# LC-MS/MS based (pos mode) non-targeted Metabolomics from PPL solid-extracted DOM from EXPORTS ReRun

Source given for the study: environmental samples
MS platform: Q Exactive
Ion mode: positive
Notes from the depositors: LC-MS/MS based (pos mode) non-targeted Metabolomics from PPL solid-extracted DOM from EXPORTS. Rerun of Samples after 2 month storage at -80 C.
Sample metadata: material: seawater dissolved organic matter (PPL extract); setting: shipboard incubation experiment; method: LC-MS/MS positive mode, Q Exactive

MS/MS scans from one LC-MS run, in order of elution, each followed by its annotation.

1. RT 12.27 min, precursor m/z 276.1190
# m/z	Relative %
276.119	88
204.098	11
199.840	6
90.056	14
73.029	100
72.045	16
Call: Peaks explained: 204.098 C7H14N3O4+, 90.056 C3H8NO2+, 73.029 C3H5O2+, 72.045 C3H6NO+. Ion formula C10H18N3O6+; adduct and structure open.

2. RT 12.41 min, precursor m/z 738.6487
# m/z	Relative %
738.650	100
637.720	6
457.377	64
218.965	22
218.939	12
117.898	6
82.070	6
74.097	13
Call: No confident match or formula.

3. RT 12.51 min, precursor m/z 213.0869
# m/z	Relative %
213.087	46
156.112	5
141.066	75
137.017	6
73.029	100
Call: Fragment formulas: 141.066 C6H9N2O2+, 73.029 C3H5O2+. C9H13N2O4+; most likely C9H12N2O4 as [M+H]+. No structure assigned.

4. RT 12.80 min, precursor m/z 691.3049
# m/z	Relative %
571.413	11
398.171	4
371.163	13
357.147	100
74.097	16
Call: Not annotated.

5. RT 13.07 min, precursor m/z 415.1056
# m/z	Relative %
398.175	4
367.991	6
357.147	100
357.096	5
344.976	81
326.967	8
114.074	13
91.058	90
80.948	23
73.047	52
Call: No annotation.

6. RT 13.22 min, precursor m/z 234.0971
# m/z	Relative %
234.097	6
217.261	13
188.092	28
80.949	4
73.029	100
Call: Assigned ions: 188.092 C8H14NO4+, 73.029 C3H5O2+. Ion formula C9H16NO6+; adduct and structure open. Likely class: Carboxylic acids and derivatives.
Chance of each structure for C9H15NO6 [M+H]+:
2-[bis(2-formyloxyethyl)amino]ethyl formate, O=COCCN(CCOC=O)CCOC=O (42%)
3-[bis(2-formyloxyethyl)amino]propanoic acid, O=COCCN(CCOC=O)CCC(=O)O (5%)
3-[bis(2-carboxyethyl)amino]propanoic acid, O=C(O)CCN(CCC(=O)O)CCC(=O)O (4%)
none of these (49%)

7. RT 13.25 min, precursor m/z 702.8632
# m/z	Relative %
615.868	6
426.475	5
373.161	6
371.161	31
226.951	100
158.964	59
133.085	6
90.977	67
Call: Unknown.

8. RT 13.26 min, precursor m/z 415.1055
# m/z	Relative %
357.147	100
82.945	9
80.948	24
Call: Unknown.

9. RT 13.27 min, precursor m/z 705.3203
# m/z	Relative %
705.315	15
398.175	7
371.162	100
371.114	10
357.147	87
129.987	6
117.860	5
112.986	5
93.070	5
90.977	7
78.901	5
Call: Fragment formulas: 371.114 C18H21F2O4S+, 112.986 C5H2FS+, 93.070 C7H9+. Ion C42H48F3O4S+; neutral C42H47F3O4S, RDBE 18; structure open.

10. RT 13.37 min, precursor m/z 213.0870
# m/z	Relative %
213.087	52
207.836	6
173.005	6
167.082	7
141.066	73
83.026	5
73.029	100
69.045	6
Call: Assigned ions: 167.082 C8H11N2O2+, 141.066 C6H9N2O2+, 73.029 C3H5O2+, 69.045 C3H5N2+. C9H13N2O4+; most likely C9H12N2O4 as [M+H]+. No structure assigned.
Chance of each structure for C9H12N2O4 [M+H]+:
3-[3-(2-carboxyethyl)imidazol-3-ium-1-yl]propanoic acid, O=C([O-])CC[n+]1ccn(CCC(=O)O)c1 (15%)
none of these (85%)

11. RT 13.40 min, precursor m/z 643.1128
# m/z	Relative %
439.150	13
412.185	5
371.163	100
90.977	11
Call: No confident match or formula.

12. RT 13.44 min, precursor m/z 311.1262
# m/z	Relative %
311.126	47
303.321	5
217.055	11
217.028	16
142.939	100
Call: No confident match or formula.
